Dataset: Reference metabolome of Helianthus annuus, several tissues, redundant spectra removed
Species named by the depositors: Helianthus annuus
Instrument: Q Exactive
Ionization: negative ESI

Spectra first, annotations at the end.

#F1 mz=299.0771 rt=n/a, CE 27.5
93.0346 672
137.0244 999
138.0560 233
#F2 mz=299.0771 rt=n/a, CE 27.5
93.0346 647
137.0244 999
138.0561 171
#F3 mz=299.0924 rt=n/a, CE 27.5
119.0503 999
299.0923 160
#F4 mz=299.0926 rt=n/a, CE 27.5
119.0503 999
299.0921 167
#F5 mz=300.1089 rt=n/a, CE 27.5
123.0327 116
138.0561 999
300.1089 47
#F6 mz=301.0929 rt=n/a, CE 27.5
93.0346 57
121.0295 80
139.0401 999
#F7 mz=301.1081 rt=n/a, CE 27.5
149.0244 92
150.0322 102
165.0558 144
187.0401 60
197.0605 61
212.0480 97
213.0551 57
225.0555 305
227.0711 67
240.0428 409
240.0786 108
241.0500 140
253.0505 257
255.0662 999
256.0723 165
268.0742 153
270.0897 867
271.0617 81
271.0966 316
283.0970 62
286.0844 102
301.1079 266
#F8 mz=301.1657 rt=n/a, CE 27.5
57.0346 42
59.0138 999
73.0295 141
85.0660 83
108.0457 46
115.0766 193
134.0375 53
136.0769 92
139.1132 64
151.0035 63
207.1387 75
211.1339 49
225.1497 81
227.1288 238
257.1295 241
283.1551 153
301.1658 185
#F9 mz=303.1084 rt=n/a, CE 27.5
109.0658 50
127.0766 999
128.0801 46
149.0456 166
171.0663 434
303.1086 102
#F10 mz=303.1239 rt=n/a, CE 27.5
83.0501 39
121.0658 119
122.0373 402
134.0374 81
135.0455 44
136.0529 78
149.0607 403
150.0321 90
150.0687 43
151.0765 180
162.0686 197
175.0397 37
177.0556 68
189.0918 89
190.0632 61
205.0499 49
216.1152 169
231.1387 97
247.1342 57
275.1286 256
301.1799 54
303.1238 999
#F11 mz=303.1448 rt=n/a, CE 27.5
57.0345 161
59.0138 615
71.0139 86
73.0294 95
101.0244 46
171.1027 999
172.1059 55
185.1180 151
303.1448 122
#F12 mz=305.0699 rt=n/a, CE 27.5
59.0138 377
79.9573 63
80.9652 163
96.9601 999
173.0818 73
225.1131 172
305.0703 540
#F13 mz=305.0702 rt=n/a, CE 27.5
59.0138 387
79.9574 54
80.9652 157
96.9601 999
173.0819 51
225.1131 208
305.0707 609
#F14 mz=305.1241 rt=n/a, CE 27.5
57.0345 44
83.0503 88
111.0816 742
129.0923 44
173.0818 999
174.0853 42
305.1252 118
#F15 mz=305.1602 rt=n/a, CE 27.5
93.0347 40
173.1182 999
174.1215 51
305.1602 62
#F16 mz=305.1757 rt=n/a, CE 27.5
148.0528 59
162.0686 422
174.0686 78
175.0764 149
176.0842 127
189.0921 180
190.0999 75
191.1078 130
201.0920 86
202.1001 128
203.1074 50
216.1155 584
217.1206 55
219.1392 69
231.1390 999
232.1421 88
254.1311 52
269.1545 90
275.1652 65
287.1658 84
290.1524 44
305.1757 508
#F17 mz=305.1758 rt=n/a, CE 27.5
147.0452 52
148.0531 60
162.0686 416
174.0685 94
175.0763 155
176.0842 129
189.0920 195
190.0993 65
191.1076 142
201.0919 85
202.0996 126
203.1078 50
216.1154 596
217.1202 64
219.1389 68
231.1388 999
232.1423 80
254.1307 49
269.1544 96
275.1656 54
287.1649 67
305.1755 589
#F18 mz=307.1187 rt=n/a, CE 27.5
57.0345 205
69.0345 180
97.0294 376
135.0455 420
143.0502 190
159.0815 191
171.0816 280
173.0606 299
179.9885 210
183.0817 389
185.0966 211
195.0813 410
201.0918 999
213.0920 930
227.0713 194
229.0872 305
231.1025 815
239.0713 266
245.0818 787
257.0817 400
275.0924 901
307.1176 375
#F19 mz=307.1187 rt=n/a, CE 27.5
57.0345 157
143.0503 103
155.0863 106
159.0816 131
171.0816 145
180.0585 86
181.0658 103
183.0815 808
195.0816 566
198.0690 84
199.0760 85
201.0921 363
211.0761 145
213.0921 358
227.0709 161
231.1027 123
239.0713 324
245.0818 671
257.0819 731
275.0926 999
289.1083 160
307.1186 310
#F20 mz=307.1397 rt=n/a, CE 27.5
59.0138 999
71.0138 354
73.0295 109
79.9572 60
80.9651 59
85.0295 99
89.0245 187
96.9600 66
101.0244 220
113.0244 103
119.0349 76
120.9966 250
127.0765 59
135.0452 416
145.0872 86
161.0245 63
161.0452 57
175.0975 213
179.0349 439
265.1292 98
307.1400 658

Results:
F1 (299.0771): Ion C13H15O8-, likely [M-H]- of C13H16O8; structure open. Likely class: Organooxygen compounds.
Peak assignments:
93.0346 = C6H5O-
137.0244 = C7H5O3-
Structure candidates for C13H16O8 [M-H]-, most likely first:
Benzoic acid + 1O, O-Hex, O=C(O)c1ccc(OC2OC(CO)C(O)C(O)C2O)cc1: 15%
none of these: 85%
F2 (299.0771): Ion C13H15O8-, likely [M-H]- of C13H16O8; structure open. Likely class: Organooxygen compounds. Confidence 0.99.
Peak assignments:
93.0346 = C6H5O-
137.0244 = C7H5O3-
Structure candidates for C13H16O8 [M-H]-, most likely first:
Benzoic acid + 1O, O-Hex, O=C(O)c1ccc(OC2OC(CO)C(O)C(O)C2O)cc1: 15%
none of these: 85%
F3 (299.0924): Ion C17H15O5-, likely [M-H]- of C17H16O5; structure open.
Peak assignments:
119.0503 = C8H7O-
299.0923 = C17H15O5- (precursor)
F4 (299.0926): Ion C17H15O5-, likely [M-H]- of C17H16O5; structure open.
Peak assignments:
119.0503 = C8H7O-
299.0921 = C17H15O5- (precursor)
F5 (300.1089): The ion is C13H18NO7-.
Peak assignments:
123.0327 = C6H5NO2-•
138.0561 = C7H8NO2-
300.1089 = C13H18NO7- (precursor)
F6 (301.0929): Ion C13H17O8-, likely [M-H]- of C13H18O8; structure open. Likely class: Organooxygen compounds. Confidence 0.99.
Peak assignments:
93.0346 = C6H5O-
121.0295 = C7H5O2-
139.0401 = C7H7O3-
Structure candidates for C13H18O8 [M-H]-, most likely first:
Calleryanin, OCc1ccc(OC2OC(CO)C(O)C(O)C2O)c(O)c1: 7%
OCc1ccc(O)c(OC2OC(CO)C(O)C(O)C2O)c1 (in silico): 3%
none of these: 90%
F7 (301.1081): Ion C17H17O5-, likely [M-H]- of C17H18O5; structure open.
Peak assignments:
149.0244 = C8H5O3-
150.0322 = C8H6O3-•
165.0558 = C9H9O3-
187.0401 = C11H7O3-
197.0605 = C13H9O2-
225.0555 = C14H9O3-
227.0711 = C14H11O3-
240.0428 = C14H8O4-•
253.0505 = C15H9O4-
255.0662 = C15H11O4-
268.0742 = C16H12O4-•
270.0897 = C16H14O4-•
271.0617 = C15H11O5-
301.1079 = C17H17O5- (precursor)
F8 (301.1657): The ion is C15H25O6-.
Peak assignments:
57.0346 = C3H5O-
59.0138 = C2H3O2-
73.0295 = C3H5O2-
85.0660 = C5H9O-
115.0766 = C6H11O2-
139.1132 = C9H15O-
211.1339 = C12H19O3-
225.1497 = C13H21O3-
227.1288 = C12H19O4-
283.1551 = C15H23O5-
301.1658 = C15H25O6- (precursor)
F9 (303.1084): The ion is C13H19O8-. Confidence 1.00.
Peak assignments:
109.0658 = C7H9O-
127.0766 = C7H11O2-
149.0456 = C5H9O5-
171.0663 = C8H11O4-
303.1086 = C13H19O8- (precursor)
F10 (303.1239): The ion is C17H19O5-.
Peak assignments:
83.0501 = C5H7O-
121.0658 = C8H9O-
122.0373 = C7H6O2-•
134.0374 = C8H6O2-•
135.0455 = C8H7O2-
136.0529 = C8H8O2-•
149.0607 = C9H9O2-
150.0321 = C8H6O3-•
150.0687 = C9H10O2-•
151.0765 = C9H11O2-
162.0686 = C10H10O2-•
175.0397 = C10H7O3-
177.0556 = C10H9O3-
189.0918 = C12H13O2-
190.0632 = C11H10O3-•
247.1342 = C15H19O3-
303.1238 = C17H19O5- (precursor)
F11 (303.1448): Tentative composition C14H23O7-.
Peak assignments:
57.0345 = C3H5O-
59.0138 = C2H3O2-
71.0139 = C3H3O2-
73.0294 = C3H5O2-
101.0244 = C4H5O3-
171.1027 = C9H15O3-
185.1180 = C10H17O3-
303.1448 = C14H23O7- (precursor)
F12 (305.0699): Ion C12H17O7S-, likely [M-H]- of C12H18O7S; structure open.
Peak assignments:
59.0138 = C2H3O2-
80.9652 = HO3S-
96.9601 = HO4S-
173.0818 = C8H13O4-
225.1131 = C12H17O4-
305.0703 = C12H17O7S- (precursor)
Structure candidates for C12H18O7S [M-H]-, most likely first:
Sulfo jasmonate, O=C(O)CC1CCC(=O)C1CC=CCCOS(=O)(=O)O: 30%
CC(C=CCC1C(=O)CCC1CC(=O)O)OS(=O)(=O)O: 7%
none of these: 63%
F13 (305.0702): Ion C12H17O7S-, likely [M-H]- of C12H18O7S; structure open. Confidence 0.98.
Peak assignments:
59.0138 = C2H3O2-
80.9652 = HO3S-
96.9601 = HO4S-
173.0819 = C8H13O4-
225.1131 = C12H17O4-
305.0707 = C12H17O7S- (precursor)
Structure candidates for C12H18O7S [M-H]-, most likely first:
Sulfo jasmonate, O=C(O)CC1CCC(=O)C1CC=CCCOS(=O)(=O)O: 30%
CC(C=CCC1C(=O)CCC1CC(=O)O)OS(=O)(=O)O: 7%
none of these: 63%
F14 (305.1241): Ion C13H21O8-, likely [M-H]- of C13H22O8; structure open. Confidence 0.99.
Peak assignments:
57.0345 = C3H5O-
83.0503 = C5H7O-
111.0816 = C7H11O-
129.0923 = C7H13O2-
173.0818 = C8H13O4-
305.1252 = C13H21O8- (precursor)
F15 (305.1602): Ion C14H25O7-, likely [M-H]- of C14H26O7; structure open.
Peak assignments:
93.0347 = C6H5O-
173.1182 = C9H17O3-
305.1602 = C14H25O7- (precursor)
F16 (305.1757): The ion is C18H25O4-. Confidence 1.00.
Peak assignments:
162.0686 = C10H10O2-•
175.0764 = C11H11O2-
176.0842 = C11H12O2-•
189.0921 = C12H13O2-
191.1078 = C12H15O2-
201.0920 = C13H13O2-
202.1001 = C13H14O2-•
203.1074 = C13H15O2-
216.1155 = C14H16O2-•
219.1392 = C14H19O2-
231.1390 = C15H19O2-
275.1652 = C17H23O3-
287.1658 = C18H23O3-
305.1757 = C18H25O4- (precursor)
F17 (305.1758): The ion is C18H25O4-.
Peak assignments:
147.0452 = C9H7O2-
162.0686 = C10H10O2-•
175.0763 = C11H11O2-
176.0842 = C11H12O2-•
189.0920 = C12H13O2-
191.1076 = C12H15O2-
201.0919 = C13H13O2-
202.0996 = C13H14O2-•
203.1078 = C13H15O2-
216.1154 = C14H16O2-•
219.1389 = C14H19O2-
231.1388 = C15H19O2-
275.1656 = C17H23O3-
305.1755 = C18H25O4- (precursor)
F18 (307.1187): Ion C16H19O6-, likely [M-H]- of C16H20O6; structure open.
Peak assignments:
57.0345 = C3H5O-
69.0345 = C4H5O-
97.0294 = C5H5O2-
135.0455 = C8H7O2-
143.0502 = C10H7O-
159.0815 = C11H11O-
171.0816 = C12H11O-
173.0606 = C11H9O2-
183.0817 = C13H11O-
195.0813 = C14H11O-
201.0918 = C13H13O2-
213.0920 = C14H13O2-
227.0713 = C14H11O3-
229.0872 = C14H13O3-
231.1025 = C14H15O3-
239.0713 = C15H11O3-
245.0818 = C14H13O4-
275.0924 = C15H15O5-
307.1176 = C16H19O6- (precursor)
F19 (307.1187): Ion C16H19O6-, likely [M-H]- of C16H20O6; structure open.
Peak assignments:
57.0345 = C3H5O-
143.0503 = C10H7O-
155.0863 = C12H11-
159.0816 = C11H11O-
171.0816 = C12H11O-
181.0658 = C13H9O-
183.0815 = C13H11O-
195.0816 = C14H11O-
201.0921 = C13H13O2-
211.0761 = C14H11O2-
213.0921 = C14H13O2-
231.1027 = C14H15O3-
239.0713 = C15H11O3-
245.0818 = C14H13O4-
257.0819 = C15H13O4-
275.0926 = C15H15O5-
289.1083 = C16H17O5-
307.1186 = C16H19O6- (precursor)
F20 (307.1397): Ion C13H23O8-, likely [M-H]- of C13H24O8; structure open. Likely class: Fatty Acyls. Confidence 0.96.
Peak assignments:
59.0138 = C2H3O2-
71.0138 = C3H3O2-
73.0295 = C3H5O2-
85.0295 = C4H5O2-
89.0245 = C3H5O3-
101.0244 = C4H5O3-
113.0244 = C5H5O3-
119.0349 = C4H7O4-
127.0765 = C7H11O2-
135.0452 = C8H7O2-
145.0872 = C7H13O3-
161.0245 = C9H5O3-
161.0452 = C6H9O5-
175.0975 = C8H15O4-
265.1292 = C11H21O7-
307.1400 = C13H23O8- (precursor)
